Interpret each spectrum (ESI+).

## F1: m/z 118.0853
56.049 118 "C3H6N+" / 58.064 999 "C3H8N+" / 77.011 246 /
90.901 115
ID: Ion formula C5H12NO2+; adduct and structure open. RT 0.5 min.

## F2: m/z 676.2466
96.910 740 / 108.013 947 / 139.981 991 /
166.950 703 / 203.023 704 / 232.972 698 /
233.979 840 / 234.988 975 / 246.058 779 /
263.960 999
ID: Unassigned. RT 1.0 min.

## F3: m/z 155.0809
53.038 248 "C4H5+" / 54.035 913 "C3H4N+" / 55.934 675 /
64.033 443 / 66.937 267 / 67.041 676 /
68.048 999 "C4H6N+" / 70.066 740 "C4H8N+" / 72.936 256 /
139.904 318
ID: C7H11N2O2+; most likely C7H10N2O2 as [M+H]+. No structure assigned. RT 0.5 min.
Chance of each structure for C7H10N2O2 [M+H]+: Cyclo-prolylglycine, O=C1NCC(=O)N2CCCC12, p=16%; 3-propan-2-ylidenepiperazine-2,5-dione, CC(C)=C1NC(=O)CNC1=O, p=4%; none of these, p=80%

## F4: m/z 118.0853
51.020 297 / 56.048 416 "C3H6N+" / 58.065 999 "C3H8N+" /
63.024 175 / 66.019 238 / 74.013 340
ID: Ion formula C5H12NO2+; adduct and structure open. RT 0.5 min.

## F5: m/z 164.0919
53.012 248 "C2HN2+" / 53.024 245 / 65.013 427 "C3HN2+" /
66.020 999 / 68.039 210 / 71.957 350 /
77.038 258 / 79.027 206 "C4H3N2+" / 79.035 190 /
93.030 242
ID: C7H10N5+; most likely C7H9N5 as [M+H]+. No structure assigned. RT 0.5 min.
Chance of each structure for C7H9N5 [M+H]+: 6-dimethylaminopurine, CN(C)c1ncnc2nc[nH]c12, p=39%; 1-cyclobutyl-1,2-diisocyanoguanidine, [C-]#[N+]N=C(N)N([N+]#[C-])C1CCC1, p=4%; 3-ethyl-[1,2,4]triazolo[4,3-b]pyridazin-8-amine, CCc1nnc2c(N)ccnn12, p=4%; none of these, p=53%

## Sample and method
Species: Antarctic bacteria
Mass spectrometer: Agilent QTOF
Medium: CGA
Project: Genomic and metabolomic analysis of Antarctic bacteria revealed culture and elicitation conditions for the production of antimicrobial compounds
